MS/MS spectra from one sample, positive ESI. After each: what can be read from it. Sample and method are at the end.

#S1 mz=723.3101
(70.0652,466) C4H8N+
(86.0964,193) C5H12N+
(130.0652,131) C9H8N+
(132.0807,300) C9H10N+
(159.0916,999) C10H11N2+
(216.1130,157) C12H14N3O+
(244.1081,129) C13H14N3O2+
(357.1551,146)
(358.1512,106)
(542.2356,280)
Likely formula C34H42N8O10 ([M+H]+, ion C34H43N8O10+). Class: Polypeptides. Retention time: 257 s.
Candidates for C34H42N8O10 [M+H]+, with the chance of each: CC(=O)NC(C)C(=O)NCC(=O)NC(Cc1c[nH]c2ccccc12)C(=O)NC(CC(N)=O)C(=O)NC(C)C(=O)NC(Cc1ccc(O)cc1)C(=O)O (in silico) (15%); other (85%)

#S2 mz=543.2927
(70.0652,999) C4H8N+
(83.0604,385) C4H7N2+
(86.0964,631) C5H12N+
(120.0809,376) C8H10N+
(159.0916,215) C10H11N2+
(188.0707,319) C11H10NO2+
(205.0973,269) C11H13N2O2+
(208.1080,378) C10H14N3O2+
(318.1813,314) C17H24N3O3+
(525.2812,469) C27H37N6O5+ loss of H2O
Likely formula C27H38N6O6 ([M+H]+, ion C27H39N6O6+). Retention time: 257 s.
Candidates for C27H38N6O6 [M+H]+, with the chance of each: CC(C)CC(NC(=O)C1CCCN1C(=O)C(N)CCC(N)=O)C(=O)NC(Cc1c[nH]c2ccccc12)C(=O)O (in silico) (20%); other (80%)

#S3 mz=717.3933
(70.0651,999) C4H8N+
(86.0964,113) C5H12N+
(115.0866,398) C5H11N2O+
(116.0706,138) C5H10NO2+
(120.0809,136) C8H10N+
(212.1393,282) C10H18N3O2+
(238.1182,133) C11H16N3O3+
(255.1447,334)
(402.2126,226)
(517.2763,349) C25H37N6O6+
Likely formula C34H52N8O9 ([M+H]+, ion C34H53N8O9+). Class: Polypeptides. Retention time: 262 s.

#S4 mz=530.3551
(70.0652,250) C4H8N+
(72.0808,999) C4H10N+
(86.0964,347) C5H12N+
(132.0808,207) C9H10N+
(159.0916,856) C10H11N2+
(173.1283,605) C8H17N2O2+
(199.1442,180) C10H19N2O2+
(201.1234,452) C9H17N2O3+
(300.1913,340) C14H26N3O4+
(399.2624,163)
Likely formula C25H47N5O7 ([M+H]+, ion C25H48N5O7+). Retention time: 263 s.
Candidates for C25H47N5O7 [M+H]+, with the chance of each: CC(C)CC(NC(=O)C(NC(=O)C(NC(=O)C(NC(=O)C(N)C(C)O)C(C)C)C(C)C)C(C)C)C(=O)O (in silico) (8%); CCC(C)C(NC(=O)C(NC(=O)C(NC(=O)C(NC(=O)C(N)C(C)O)C(C)C)C(C)C)C(C)C)C(=O)O (in silico) (3%); other (89%)

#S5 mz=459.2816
(55.0545,81) C4H7+
(70.0651,212) C4H8N+
(72.0808,999) C4H10N+
(86.0964,631) C5H12N+
(156.1024,71) C8H14NO2+
(173.1282,134) C8H17N2O2+
(201.1232,646) C9H17N2O3+
(229.1181,597) C10H17N2O4+
(231.1700,238) C11H23N2O3+
(328.1854,165) C15H26N3O5+
Likely formula C21H38N4O7 ([M+H]+, ion C21H39N4O7+). Retention time: 265 s.

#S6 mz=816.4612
(70.0651,999) C4H8N+
(86.0963,95) C5H12N+
(113.0708,81) C5H9N2O+
(115.0866,192) C5H11N2O+
(120.0808,90) C8H10N+
(212.1389,129) C10H18N3O2+
(238.1187,78) C11H16N3O3+
(351.2019,80)
(515.2965,102)
(816.4607,250) precursor
Likely formula C39H61N9O10 ([M+H]+, ion C39H62N9O10+). Class: Carboxylic acids and derivatives. Retention time: 268 s.

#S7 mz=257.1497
(56.0498,28)
(84.0444,724) C4H6NO+
(86.0964,999) C5H12N+
(129.0654,28)
(141.0660,34)
(146.1175,388) C7H16NO2+
(197.1284,491) C10H17N2O2+ loss of C2H4O2
(225.1244,53) C11H17N2O3+ loss of CH4O
(257.1488,128) precursor
Likely formula C12H20N2O4 ([M+H]+, ion C12H21N2O4+). Class: Carboxylic acids and derivatives. Retention time: 269 s.
Candidates for C12H20N2O4 [M+H]+, with the chance of each: Pyroglutamylleucine methyl ester, COC(=O)C(CC(C)C)NC(=O)C1CCC(=O)N1 (18%); other (82%)

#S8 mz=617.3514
(74.0601,86) C3H8NO+
(86.0964,999) C5H12N+
(114.0554,83) C5H8NO2+
(143.1179,153) C7H15N2O+
(203.1029,69) C8H15N2O4+
(256.1656,70) C12H22N3O3+
(284.1608,125) C13H22N3O4+
(334.1960,83)
(385.2083,102)
(468.2451,108) C21H34N5O7+
Likely formula C27H48N6O10 ([M+H]+, ion C27H49N6O10+). Retention time: 270 s.

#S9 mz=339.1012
(58.9951,116) C2H3S+
(99.0440,145) C5H7O2+
(100.0215,718) C4H6NS+
(120.0808,999) C8H10N+
(146.0270,182) C5H8NO2S+
(166.0862,275) C9H12NO2+
(206.0632,223) C11H12NOS+
(247.0896,214) C13H15N2OS+ loss of C2H4O4
(293.0952,686) C14H17N2O3S+ loss of CH2O2
(339.1007,170) precursor
Likely formula C15H18N2O5S ([M+H]+, ion C15H19N2O5S+). Retention time: 272 s.
Candidates for C15H18N2O5S [M+H]+, with the chance of each: CC1(C(=O)O)NC(C(=O)NC(Cc2ccccc2)C(=O)O)CS1 (in silico) (18%); CC1(C(=O)NC(Cc2ccccc2)C(=O)O)NC(C(=O)O)CS1 (in silico) (3%); other (79%)

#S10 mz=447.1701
(56.0497,153) C3H6N+
(84.0445,90) C4H6NO+
(86.0965,89) C5H12N+
(118.0651,128) C8H8N+
(144.0807,104) C10H10N+
(146.0599,446) C9H8NO+
(159.0916,267) C10H11N2+
(167.0816,312) C8H11N2O2+
(188.0706,999) C11H10NO2+
(205.0971,517) C11H13N2O2+
Likely formula C21H26N4O5S ([M+H]+, ion C21H27N4O5S+). Class: Carboxylic acids and derivatives. Retention time: 273 s.
Candidates for C21H26N4O5S [M+H]+, with the chance of each: CSCCC(NC(=O)C1CCC(=O)N1)C(=O)NC(Cc1c[nH]c2ccccc12)C(=O)O (in silico) (22%); other (78%)

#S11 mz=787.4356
(70.0651,999) C4H8N+
(86.0963,352) C5H12N+
(120.0809,102) C8H10N+
(167.0811,64) C8H11N2O2+
(183.1489,69) C10H19N2O+
(184.0736,98)
(211.1438,63) C11H19N2O2+
(212.1027,156) C9H14N3O3+
(464.2108,99) C16H30N7O9+
(787.4353,253) precursor
Likely formula C38H58N8O10 ([M+H]+, ion C38H59N8O10+). Retention time: 273 s.

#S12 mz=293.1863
(86.0964,208) C5H12N+
(93.0699,23)
(103.0542,42) C8H7+
(120.0809,999) C8H10N+
(146.1176,218) C7H16NO2+
(233.1649,22)
(293.1855,56) precursor
Likely formula C16H24N2O3 ([M+H]+, ion C16H25N2O3+). Class: Carboxylic acids and derivatives. Retention time: 275 s.
Candidates for C16H24N2O3 [M+H]+, with the chance of each: COC(=O)C(CC(C)C)NC(=O)C(N)Cc1ccccc1 (46%); COC(=O)C(Cc1ccccc1)NC(=O)C(N)CC(C)C (7%); CCC(C)C(NC(=O)C(N)Cc1ccccc1)C(=O)OC (in silico) (3%); other (44%)

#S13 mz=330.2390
(86.0964,999) C5H12N+
(146.1176,308) C7H16NO2+
(157.1336,328) C8H17N2O+
(185.1281,154) C9H17N2O2+
(203.9671,21)
Likely formula C16H31N3O4 ([M+H]+, ion C16H32N3O4+). Class: Polypeptides. Retention time: 276 s.

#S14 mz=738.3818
(70.0652,812) C4H8N+
(72.0808,144) C4H10N+
(86.0964,221) C5H12N+
(120.0808,999) C8H10N+
(157.0971,83) C7H13N2O2+
(167.0809,94) C8H11N2O2+
(185.0924,99) C8H13N2O3+
(207.1126,99) C11H15N2O2+
(276.1337,80) C14H18N3O3+
(463.2541,479) C23H35N4O6+
Likely formula C37H51N7O9 ([M+H]+, ion C37H52N7O9+). Retention time: 276 s.

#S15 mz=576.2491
(56.0497,123) C3H6N+
(86.0964,153) C5H12N+
(132.0809,183) C9H10N+
(159.0916,999) C10H11N2+
(167.0813,151) C8H11N2O2+
(195.0763,170) C9H11N2O3+
(259.0747,143)
(301.1544,160)
(318.1808,309) C17H24N3O3+
(445.1538,155) C21H25N4O5S+
Likely formula C27H37N5O7S ([M+H]+, ion C27H38N5O7S+). Retention time: 276 s.

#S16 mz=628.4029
(72.0807,336) C4H10N+
(84.0443,491) C4H6NO+
(86.0964,999) C5H12N+
(101.0710,933) C4H9N2O+
(157.1334,414) C8H17N2O+
(185.1283,199) C9H17N2O2+
(200.1030,182) C8H14N3O3+
(313.1874,392) C14H25N4O4+
(384.2229,719) C17H30N5O5+
(483.2915,369) C22H39N6O6+
Likely formula C29H53N7O8 ([M+H]+, ion C29H54N7O8+). Retention time: 280 s.

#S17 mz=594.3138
(60.0445,178) C2H6NO+
(86.0964,999) C5H12N+
(87.0550,127) C3H7N2O+
(120.0808,172) C8H10N+
(128.1072,99) C7H14NO+
(173.1286,704) C8H17N2O2+
(201.1237,470) C9H17N2O3+
(229.1180,129) C10H17N2O4+
(316.1499,560) C13H22N3O6+
(429.2366,103)
Likely formula C28H43N5O9 ([M+H]+, ion C28H44N5O9+). Class: Carboxylic acids and derivatives. Retention time: 281 s.

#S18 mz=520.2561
(70.0651,999) C4H8N+
(84.0442,88) C4H6NO+
(86.0963,427) C5H12N+
(89.0594,58)
(99.0552,103) C4H7N2O+
(120.0807,148) C8H10N+
(159.0924,55) C10H11N2+
(166.0856,78) C9H12NO2+
(215.1389,110) C10H19N2O3+
(263.1384,626) C14H19N2O3+
Likely formula C28H33N5O5 ([M+H]+, ion C28H34N5O5+). Class: Polypeptides. Retention time: 281 s.
Candidates for C28H33N5O5 [M+H]+, with the chance of each: CC(N)C(=O)NC(Cc1c[nH]c2ccccc12)C(=O)N1CCCC1C(=O)NC(Cc1ccccc1)C(=O)O (in silico) (21%); other (79%)

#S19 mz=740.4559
(70.0652,694) C4H8N+
(72.0808,198) C4H10N+
(86.0963,999) C5H12N+
(187.1076,120) C8H15N2O3+
(199.1806,151) C11H23N2O+
(227.1750,124) C12H23N2O2+
(229.1542,301) C11H21N2O3+
(399.2213,210)
(484.3150,118)
(512.3091,237)
Likely formula C35H61N7O10 ([M+H]+, ion C35H62N7O10+). Class: Polypeptides. Retention time: 281 s.

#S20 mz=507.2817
(70.0649,34)
(86.0964,999) C5H12N+
(120.0808,111) C8H10N+
(141.1019,68) C7H13N2O+
(156.1021,47) C8H14NO2+
(166.0868,64) C9H12NO2+
(201.1234,370) C9H17N2O3+
(229.1181,388) C10H17N2O4+
(279.1696,180) C15H23N2O3+
(342.2028,102) C16H28N3O5+
Likely formula C25H38N4O7 ([M+H]+, ion C25H39N4O7+). Class: Polypeptides. Retention time: 286 s.

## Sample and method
Species: Homo sapiens
Instrument: Q Exactive
Clinical group: cystic fibrosis
Treatment: before Trikafta
Project: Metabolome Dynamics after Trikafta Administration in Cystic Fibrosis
Tags: Cystic fibrosis, TRIKAFTA
